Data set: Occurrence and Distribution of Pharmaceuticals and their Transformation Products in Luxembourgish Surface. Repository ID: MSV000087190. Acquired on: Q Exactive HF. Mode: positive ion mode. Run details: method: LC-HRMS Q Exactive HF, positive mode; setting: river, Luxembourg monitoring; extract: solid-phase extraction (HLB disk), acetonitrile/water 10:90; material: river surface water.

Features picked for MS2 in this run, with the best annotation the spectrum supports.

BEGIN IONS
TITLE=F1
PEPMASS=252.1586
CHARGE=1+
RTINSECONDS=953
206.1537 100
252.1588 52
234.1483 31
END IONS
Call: Peaks explained: 234.1483 C14H20NO2+, 206.1537 C13H20NO+. Likely formula C14H21NO3 ([M+H]+, ion C14H22NO3+). Estimated probability 0.90.

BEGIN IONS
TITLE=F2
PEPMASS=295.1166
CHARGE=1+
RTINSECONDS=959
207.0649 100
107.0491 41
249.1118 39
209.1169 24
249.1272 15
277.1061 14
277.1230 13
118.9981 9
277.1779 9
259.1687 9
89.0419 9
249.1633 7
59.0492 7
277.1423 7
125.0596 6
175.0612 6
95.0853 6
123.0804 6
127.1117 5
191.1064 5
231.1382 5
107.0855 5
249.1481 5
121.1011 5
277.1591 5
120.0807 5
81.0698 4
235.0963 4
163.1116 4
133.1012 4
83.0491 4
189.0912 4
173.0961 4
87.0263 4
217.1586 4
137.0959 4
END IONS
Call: Fragments: 277.1061 C15H17O5+, 249.1118 C14H17O4+, 209.1169 C12H17O3+, 207.0649 C11H11O4+, 118.9981 C3H3O5+, 107.0491 C7H7O+. Likely formula C15H18O6 ([M+H]+, ion C15H19O6+). Likely class: Isocoumarans. Estimated probability 0.92.
Possible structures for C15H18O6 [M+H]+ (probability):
  COc1c(C)c2c(c(O)c1CCC(C)C(=O)O)C(=O)OC2 34%
  COc1c(CCC(C)C(=O)O)c(O)c(C)c2c1C(=O)OC2 11%
  not listed 55%

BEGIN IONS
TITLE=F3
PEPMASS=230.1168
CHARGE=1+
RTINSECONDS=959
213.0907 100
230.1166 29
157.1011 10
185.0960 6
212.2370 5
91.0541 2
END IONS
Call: Fragments: 213.0907 C14H13O2+, 185.0960 C13H13O+, 157.1011 C12H13+. Ion formula C14H16NO2+; adduct and structure open. Estimated probability 0.99.

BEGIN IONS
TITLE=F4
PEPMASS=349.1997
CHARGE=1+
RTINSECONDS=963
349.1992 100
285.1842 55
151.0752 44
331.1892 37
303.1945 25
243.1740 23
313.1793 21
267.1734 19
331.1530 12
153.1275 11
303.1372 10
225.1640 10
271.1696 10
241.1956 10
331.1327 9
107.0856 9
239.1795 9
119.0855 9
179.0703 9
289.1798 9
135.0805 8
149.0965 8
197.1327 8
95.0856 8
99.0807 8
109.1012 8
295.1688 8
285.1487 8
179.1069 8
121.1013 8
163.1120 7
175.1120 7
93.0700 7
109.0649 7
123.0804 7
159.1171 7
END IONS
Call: Fragments: 331.1892 C20H27O4+, 285.1842 C19H25O2+, 151.0752 C9H11O2+. Ion formula C20H29O5+; adduct and structure open. Estimated probability 1.00.

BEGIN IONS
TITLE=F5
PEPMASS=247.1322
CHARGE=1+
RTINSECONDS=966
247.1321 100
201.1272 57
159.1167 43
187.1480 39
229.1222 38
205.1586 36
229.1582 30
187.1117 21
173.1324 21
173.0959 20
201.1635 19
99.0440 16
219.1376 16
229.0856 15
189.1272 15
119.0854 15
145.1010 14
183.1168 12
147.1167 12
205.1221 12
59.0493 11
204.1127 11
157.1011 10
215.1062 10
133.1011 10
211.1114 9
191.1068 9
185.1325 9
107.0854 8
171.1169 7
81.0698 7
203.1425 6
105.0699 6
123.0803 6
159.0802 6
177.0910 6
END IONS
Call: Ion formula C15H19O3+; adduct and structure open. Estimated probability 1.00.

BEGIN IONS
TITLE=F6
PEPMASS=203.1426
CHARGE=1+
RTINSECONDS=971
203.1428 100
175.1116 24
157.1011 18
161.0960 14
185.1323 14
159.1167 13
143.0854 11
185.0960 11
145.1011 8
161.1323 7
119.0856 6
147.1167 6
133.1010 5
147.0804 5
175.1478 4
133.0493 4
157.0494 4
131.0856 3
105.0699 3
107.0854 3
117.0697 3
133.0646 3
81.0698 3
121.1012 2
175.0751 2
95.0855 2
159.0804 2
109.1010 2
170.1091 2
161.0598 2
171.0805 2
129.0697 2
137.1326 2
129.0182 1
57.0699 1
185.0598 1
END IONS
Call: Peaks explained: 185.1323 C14H17+, 175.1116 C12H15O+, 161.0960 C11H13O+, 159.1167 C12H15+, 157.1011 C12H13+, 143.0854 C11H11+. Ion formula C14H19O+; adduct and structure open. Estimated probability 1.00.

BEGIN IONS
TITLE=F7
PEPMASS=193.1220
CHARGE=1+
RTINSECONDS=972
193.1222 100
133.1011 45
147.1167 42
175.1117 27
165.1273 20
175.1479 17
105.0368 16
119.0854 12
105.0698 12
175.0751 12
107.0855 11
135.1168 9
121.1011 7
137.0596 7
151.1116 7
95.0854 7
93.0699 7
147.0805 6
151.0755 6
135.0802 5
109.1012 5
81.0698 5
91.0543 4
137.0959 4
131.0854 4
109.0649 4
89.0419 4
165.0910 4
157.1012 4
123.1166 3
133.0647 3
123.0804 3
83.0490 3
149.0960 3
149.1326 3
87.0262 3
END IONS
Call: Peaks explained: 175.1117 C12H15O+, 165.1273 C11H17O+, 147.1167 C11H15+, 133.1011 C10H13+. Ion formula C12H17O2+; adduct and structure open. Estimated probability 1.00.

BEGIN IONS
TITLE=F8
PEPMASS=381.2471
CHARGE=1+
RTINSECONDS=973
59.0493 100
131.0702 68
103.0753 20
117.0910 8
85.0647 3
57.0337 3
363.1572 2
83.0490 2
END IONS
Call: Fragment formulas: 131.0702 C6H11O3+, 117.0910 C6H13O2+, 103.0753 C5H11O2+, 59.0493 C3H7O+. Likely formula C18H36O8 ([M+H]+, ion C18H37O8+). Likely class: Organooxygen compounds. Estimated probability 0.96.
Possible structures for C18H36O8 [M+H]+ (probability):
  CC(O)COC(C)COC(C)COC(C)COC(C)COC(C)C(=O)O (in silico) 18%
  CC(O)COC(C)COC(C)COC(C)C(=O)OC(C)COC(C)CO 5%
  CC(O)COC(C)COC(C)COC(C)COC(C)COCCC(=O)O 3%
  not listed 74%

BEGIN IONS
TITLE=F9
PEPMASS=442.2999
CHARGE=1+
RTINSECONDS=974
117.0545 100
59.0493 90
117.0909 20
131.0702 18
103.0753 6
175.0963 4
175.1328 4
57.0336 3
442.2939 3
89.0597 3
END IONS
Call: Main product ions: 131.0702 C6H11O3+, 117.0909 C6H13O2+, 117.0545 C5H9O3+, 59.0493 C3H7O+. Likely formula C20H40O9 ([M+NH4]+, ion C20H44NO9+). Estimated probability 0.96.

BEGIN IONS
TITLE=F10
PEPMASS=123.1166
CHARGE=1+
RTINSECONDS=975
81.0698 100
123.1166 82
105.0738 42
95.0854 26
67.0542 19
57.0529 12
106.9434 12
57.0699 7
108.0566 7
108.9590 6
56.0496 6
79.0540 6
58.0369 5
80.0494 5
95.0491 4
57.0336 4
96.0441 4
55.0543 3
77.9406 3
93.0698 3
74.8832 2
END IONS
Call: Main product ions: 95.0854 C7H11+, 81.0698 C6H9+, 79.0540 C6H7+, 67.0542 C5H7+, 57.0699 C4H9+. Ion formula C9H15+; adduct and structure open. Estimated probability 0.99.

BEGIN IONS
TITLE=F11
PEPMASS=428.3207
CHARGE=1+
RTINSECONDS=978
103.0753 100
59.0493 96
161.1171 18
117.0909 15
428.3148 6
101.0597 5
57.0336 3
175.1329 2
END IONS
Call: Peaks explained: 161.1171 C8H17O3+, 103.0753 C5H11O2+, 59.0493 C3H7O+. Likely formula C20H42O8 ([M+NH4]+, ion C20H46NO8+). Estimated probability 0.98.
Possible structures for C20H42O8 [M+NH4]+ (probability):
  CC(O)COC(C)COC(C)COC(C)COC(C)COC(C)COCCO (in silico) 13%
  CC(CO)OCC(C)OCC(C)OCC(C)OCC(C)OCC(C)OCCO (in silico) 4%
  not listed 83%

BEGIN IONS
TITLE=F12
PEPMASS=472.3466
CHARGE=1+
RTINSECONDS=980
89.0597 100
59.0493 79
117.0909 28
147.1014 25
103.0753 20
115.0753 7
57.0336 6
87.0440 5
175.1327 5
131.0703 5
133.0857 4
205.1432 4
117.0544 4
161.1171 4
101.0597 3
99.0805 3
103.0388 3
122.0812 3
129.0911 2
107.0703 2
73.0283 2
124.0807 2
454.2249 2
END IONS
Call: Main product ions: 89.0597 C4H9O2+, 59.0493 C3H7O+. Likely formula C22H46O9 ([M+NH4]+, ion C22H50NO9+). Estimated probability 0.92.

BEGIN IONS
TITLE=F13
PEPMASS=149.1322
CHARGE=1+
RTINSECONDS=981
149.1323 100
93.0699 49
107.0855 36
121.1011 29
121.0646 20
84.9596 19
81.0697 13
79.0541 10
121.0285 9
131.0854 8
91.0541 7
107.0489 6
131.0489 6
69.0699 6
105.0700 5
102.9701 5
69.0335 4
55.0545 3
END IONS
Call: Main product ions: 121.1011 C9H13+, 107.0855 C8H11+, 93.0699 C7H9+, 91.0541 C7H7+, 81.0697 C6H9+, 79.0541 C6H7+. Ion formula C11H17+; adduct and structure open. Estimated probability 1.00.

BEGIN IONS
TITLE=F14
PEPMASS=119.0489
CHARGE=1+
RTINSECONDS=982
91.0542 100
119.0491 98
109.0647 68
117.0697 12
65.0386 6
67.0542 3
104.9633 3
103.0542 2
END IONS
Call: Peaks explained: 91.0542 C7H7+, 65.0386 C5H5+. Ion formula C8H7O+; adduct and structure open. Estimated probability 1.00.

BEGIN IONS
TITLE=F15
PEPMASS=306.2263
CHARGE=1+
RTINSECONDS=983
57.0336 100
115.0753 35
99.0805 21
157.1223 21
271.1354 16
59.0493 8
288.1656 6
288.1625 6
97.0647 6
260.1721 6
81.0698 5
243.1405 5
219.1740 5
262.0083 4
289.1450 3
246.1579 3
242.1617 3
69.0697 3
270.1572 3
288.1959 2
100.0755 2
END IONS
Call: Fragments: 157.1223 C9H17O2+, 115.0753 C6H11O2+, 99.0805 C6H11O+, 57.0336 C3H5O+. Likely formula C15H28O5 ([M+NH4]+, ion C15H32NO5+). Estimated probability 0.93.

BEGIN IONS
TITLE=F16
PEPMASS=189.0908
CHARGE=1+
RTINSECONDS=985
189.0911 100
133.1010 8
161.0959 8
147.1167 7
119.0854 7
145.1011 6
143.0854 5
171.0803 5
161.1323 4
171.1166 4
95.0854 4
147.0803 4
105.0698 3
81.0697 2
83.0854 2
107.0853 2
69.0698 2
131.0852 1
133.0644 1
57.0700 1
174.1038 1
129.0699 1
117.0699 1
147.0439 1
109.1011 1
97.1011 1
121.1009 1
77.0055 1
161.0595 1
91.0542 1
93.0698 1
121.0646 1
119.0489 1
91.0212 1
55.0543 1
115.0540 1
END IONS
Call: Fragments: 161.0959 C11H13O+, 145.1011 C11H13+, 133.1010 C10H13+, 119.0854 C9H11+. Ion formula C12H13O2+; adduct and structure open. Estimated probability 0.99.

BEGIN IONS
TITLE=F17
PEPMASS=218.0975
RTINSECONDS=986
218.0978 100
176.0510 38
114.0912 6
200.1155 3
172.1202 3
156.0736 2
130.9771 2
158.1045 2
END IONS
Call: No confident match or formula.

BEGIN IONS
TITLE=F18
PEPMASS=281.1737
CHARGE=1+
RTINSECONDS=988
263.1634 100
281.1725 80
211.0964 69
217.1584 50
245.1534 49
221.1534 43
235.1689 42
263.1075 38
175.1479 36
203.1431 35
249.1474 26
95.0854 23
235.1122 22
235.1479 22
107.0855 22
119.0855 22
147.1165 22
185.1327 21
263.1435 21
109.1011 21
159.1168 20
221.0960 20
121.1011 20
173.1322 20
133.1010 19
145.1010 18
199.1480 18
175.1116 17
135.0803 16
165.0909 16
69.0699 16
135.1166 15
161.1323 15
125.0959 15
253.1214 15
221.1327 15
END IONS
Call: Ion formula C16H25O4+; adduct and structure open. Estimated probability 1.00.
